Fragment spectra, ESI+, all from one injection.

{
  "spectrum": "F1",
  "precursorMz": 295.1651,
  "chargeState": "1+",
  "ions": [[295.165, 72, "precursor"], [278.138, 23, "C15H20NO4+"], [166.086, 46, "C9H12NO2+"], [136.076, 1000, "C8H10NO+"], [121.065, 26, "C8H9O+"], [120.081, 142, "C8H10N+"], [119.049, 150, "C8H7O+"], [86.096, 46, "C5H12N+"], [84.044, 43, "C4H6NO+"]]
}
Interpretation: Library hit: H-Tyr-Leu-OH; C15H22N2O4; [M+H]+; CC(C)CC(NC(=O)C(N)Cc1ccc(O)cc1)C(=O)O. Ambiguous: H-Tyr-Ile-OH (CCC(C)C(NC(=O)C(N)Cc1ccc(O)cc1)C(=O)O) fits too. Retention time: 211 s.

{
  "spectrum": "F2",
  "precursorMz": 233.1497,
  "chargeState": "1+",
  "ions": [[233.149, 180, "precursor"], [215.139, 21], [201.124, 54, "C9H17N2O3+"], [173.128, 323, "C8H17N2O2+"], [155.118, 20], [146.117, 826, "C7H16NO2+"], [128.107, 26], [87.055, 43, "C3H7N2O+"], [86.096, 1000, "C5H12N+"], [70.029, 44, "C3H4NO+"], [60.045, 522, "C2H6NO+"]]
}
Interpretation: Ion C10H21N2O4+, likely [M+H]+ of C10H20N2O4; structure open. Confidence 1.00. Retention time: 220 s.
Structure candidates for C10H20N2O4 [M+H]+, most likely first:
- CCC(C)C(NC(=O)C(N)CO)C(=O)OC (in silico) 0.12
- none of these 0.88

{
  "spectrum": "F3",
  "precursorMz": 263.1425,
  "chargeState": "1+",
  "ions": [[263.142, 122, "precursor"], [217.137, 25], [215.139, 70, "C10H19N2O3+"], [172.115, 20], [132.102, 50, "C6H14NO2+"], [104.053, 1000, "C4H10NS+"], [86.096, 110, "C5H12N+"], [74.060, 40, "C3H8NO+"], [61.011, 359, "C2H5S+"], [56.050, 643, "C3H6N+"]]
}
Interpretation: Ion C11H23N2O3S+, likely [M+H]+ of C11H22N2O3S; structure open. Confidence 1.00. Retention time: 217 s.
Structure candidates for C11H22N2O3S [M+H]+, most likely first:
- methionylisoleucine, CCC(C)C(NC(=O)C(N)CCSC)C(=O)O 0.42
- Met-Leu, CSCCC(N)C(=O)NC(CC(C)C)C(=O)O 0.17
- none of these 0.41

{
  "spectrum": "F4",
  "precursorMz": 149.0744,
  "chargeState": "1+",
  "ions": [[149.074, 498, "precursor"], [132.048, 479, "C5H10NOS+"], [131.064, 282, "C5H11N2S+"], [125.961, 66], [120.048, 83, "C4H10NOS+"], [107.950, 34], [103.021, 69, "C4H7OS+"], [102.037, 1000, "C4H8NS+"], [90.055, 36], [89.940, 39], [88.075, 64, "C4H10NO+"], [86.060, 30], [78.037, 867, "C2H8NS+"], [72.044, 461, "C3H6NO+"], [71.929, 31], [71.073, 37], [61.011, 420, "C2H5S+"], [60.045, 37]]
}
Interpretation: Ion formula C5H13N2OS+; adduct and structure open. Confidence 1.00. Retention time: 209 s.

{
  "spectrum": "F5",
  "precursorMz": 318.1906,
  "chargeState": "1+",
  "ions": [[318.191, 930, "precursor"], [259.117, 89, "C12H19O6+"], [201.123, 56], [175.096, 328, "C8H15O4+"], [173.128, 111], [157.086, 150, "C8H13O3+"], [144.102, 35], [139.075, 47, "C8H11O2+"], [128.107, 37], [121.064, 43, "C8H9O+"], [111.080, 142, "C7H11O+"], [93.070, 37], [86.097, 107, "C5H12N+"], [85.028, 1000, "C4H5O2+"], [83.085, 301, "C6H11+"], [69.070, 50, "C5H9+"], [60.081, 189, "C3H10N+"], [55.054, 87, "C4H7+"]]
}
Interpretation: Lipid: CAR 8:1;O2 (C15H27NO6, [M+H]+). The places of the oxygens and of any double bond are not determined. Retention time: 216 s.

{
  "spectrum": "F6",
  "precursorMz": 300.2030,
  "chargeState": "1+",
  "ions": [[283.174, 733, "C12H27O7+"], [239.148, 51, "C10H23O6+"], [235.083, 46], [195.122, 74, "C8H19O5+"], [177.112, 217], [169.097, 43], [157.134, 74], [151.856, 41], [133.086, 518, "C6H13O3+"], [116.071, 179], [89.060, 1000, "C4H9O2+"], [86.096, 145], [72.080, 50], [71.904, 46], [70.065, 361]]
}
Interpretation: Ion formula C12H30NO7+; adduct and structure open. Likely class: Organooxygen compounds. Confidence 1.00. Retention time: 215 s.

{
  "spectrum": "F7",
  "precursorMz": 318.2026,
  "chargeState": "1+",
  "ions": [[300.191, 192, "C14H26N3O4+"], [205.118, 62, "C8H17N2O4+"], [201.123, 86, "C9H17N2O3+"], [187.108, 232, "C8H15N2O3+"], [185.129, 173, "C9H17N2O2+"], [173.127, 56, "C8H17N2O2+"], [157.133, 146, "C8H17N2O+"], [144.065, 192, "C6H10NO3+"], [134.081, 572, "C5H12NO3+"], [116.071, 167, "C5H10NO2+"], [86.096, 1000, "C5H12N+"], [84.044, 41, "C4H6NO+"], [74.060, 246, "C3H8NO+"], [72.081, 217, "C4H10N+"], [70.065, 119, "C4H8N+"], [60.044, 45, "C2H6NO+"], [57.034, 41, "C3H5O+"], [56.050, 94, "C3H6N+"]]
}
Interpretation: Ion C14H28N3O5+, likely [M+H]+ of C14H27N3O5; structure open. Confidence 0.96. Retention time: 203 s.
Structure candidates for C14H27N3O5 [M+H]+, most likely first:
- COC(=O)C(NC(=O)C(C)NC(=O)C(N)CC(C)C)C(C)O (in silico) 0.11
- none of these 0.89

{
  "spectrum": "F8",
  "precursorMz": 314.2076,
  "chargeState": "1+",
  "ions": [[314.206, 143, "precursor"], [217.154, 45, "C10H21N2O3+"], [199.143, 25], [197.128, 272, "C10H17N2O2+"], [169.133, 358, "C9H17N2O+"], [116.071, 26], [72.081, 159, "C4H10N+"], [70.065, 1000, "C4H8N+"]]
}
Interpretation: Ion C15H28N3O4+, likely [M+H]+ of C15H27N3O4; structure open. Confidence 0.96. Retention time: 207 s.
Structure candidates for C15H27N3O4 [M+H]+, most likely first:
- Val-Pro-Val, CC(C)C(N)C(=O)N1CCCC1C(=O)NC(C(=O)O)C(C)C 0.22
- Pro-Val-Val, CC(C)C(NC(=O)C(NC(=O)C1CCCN1)C(C)C)C(=O)O 0.08
- Val-Val-Pro, CC(C)C(N)C(=O)NC(C(=O)N1CCCC1C(=O)O)C(C)C 0.06
- none of these 0.64

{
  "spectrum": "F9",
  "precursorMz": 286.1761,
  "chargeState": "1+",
  "ions": [[286.176, 125, "precursor"], [229.154, 31], [155.081, 172, "C7H11N2O2+"], [127.087, 196, "C6H11N2O+"], [116.071, 23], [86.096, 50, "C5H12N+"], [70.065, 1000, "C4H8N+"]]
}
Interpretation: Ion C13H24N3O4+, likely [M+H]+ of C13H23N3O4; structure open. Confidence 0.99. Retention time: 207 s.
Structure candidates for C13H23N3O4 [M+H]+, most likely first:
- Gly-Pro-Ile, CCC(C)C(NC(=O)C1CCCN1C(=O)CN)C(=O)O 0.16
- Gly-Pro-Leu, CC(C)CC(NC(=O)C1CCCN1C(=O)CN)C(=O)O 0.10
- none of these 0.74

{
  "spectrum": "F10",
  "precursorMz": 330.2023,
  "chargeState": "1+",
  "ions": [[330.201, 221, "precursor"], [229.154, 311, "C11H21N2O3+"], [199.108, 172, "C9H15N2O3+"], [171.113, 130, "C8H15N2O2+"], [121.084, 30], [120.081, 88, "C8H10N+"], [116.071, 30], [86.096, 73, "C5H12N+"], [84.044, 30], [74.060, 136, "C3H8NO+"], [70.065, 1000, "C4H8N+"]]
}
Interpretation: Ion C15H28N3O5+, likely [M+H]+ of C15H27N3O5; structure open. Confidence 0.98. Retention time: 211 s.
Structure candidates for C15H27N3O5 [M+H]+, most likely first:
- Thr-Pro-Ile, CCC(C)C(NC(=O)C1CCCN1C(=O)C(N)C(C)O)C(=O)O 0.50
- Thr-Pro-Leu, CC(C)CC(NC(=O)C1CCCN1C(=O)C(N)C(C)O)C(=O)O 0.09
- none of these 0.41

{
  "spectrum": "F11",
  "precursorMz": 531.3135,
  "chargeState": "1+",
  "ions": [[385.243, 156, "C18H33N4O5+"], [331.196, 88, "C14H27N4O5+"], [314.207, 91, "C15H28N3O4+"], [296.197, 168, "C15H26N3O3+"], [218.113, 265, "C8H16N3O4+"], [201.123, 141, "C9H17N2O3+"], [187.144, 101, "C9H19N2O2+"], [183.113, 129, "C9H15N2O2+"], [147.076, 369, "C5H11N2O3+"], [130.050, 279, "C5H8NO3+"], [129.102, 93, "C6H13N2O+"], [128.107, 90, "C7H14NO+"], [101.071, 84, "C4H9N2O+"], [86.096, 1000, "C5H12N+"], [84.081, 135, "C5H10N+"], [84.044, 151, "C4H6NO+"], [72.081, 552, "C4H10N+"], [70.065, 322, "C4H8N+"]]
}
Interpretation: Ion C23H43N6O8+, likely [M+H]+ of C23H42N6O8; structure open. Confidence 0.95. Retention time: 204 s.

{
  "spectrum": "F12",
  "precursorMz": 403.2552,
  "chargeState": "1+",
  "ions": [[296.196, 55, "C15H26N3O3+"], [203.139, 185, "C9H19N2O3+"], [201.123, 92, "C9H17N2O3+"], [187.144, 92, "C9H19N2O2+"], [183.113, 45, "C9H15N2O2+"], [173.129, 70, "C8H17N2O2+"], [157.097, 33], [129.103, 92, "C6H13N2O+"], [128.107, 52, "C7H14NO+"], [120.081, 119, "C8H10N+"], [116.070, 33], [101.071, 38], [86.096, 547, "C5H12N+"], [84.044, 30], [74.060, 54, "C3H8NO+"], [72.081, 1000, "C4H10N+"], [70.065, 224, "C4H8N+"], [55.054, 85, "C4H7+"]]
}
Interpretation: Ion C18H35N4O6+, likely [M+H]+ of C18H34N4O6; structure open. Confidence 0.96. Retention time: 217 s.

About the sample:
Organism or sample type: Mus musculus
Mass spectrometer: Q Exactive
Study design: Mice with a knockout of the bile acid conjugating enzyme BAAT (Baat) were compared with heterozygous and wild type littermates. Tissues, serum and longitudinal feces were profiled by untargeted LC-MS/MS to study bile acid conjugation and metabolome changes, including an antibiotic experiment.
Run details: extract: 70% methanol; genotype: Baat knockout; material: jejunum
Project: BAAT knockout mouse metabolome
Repository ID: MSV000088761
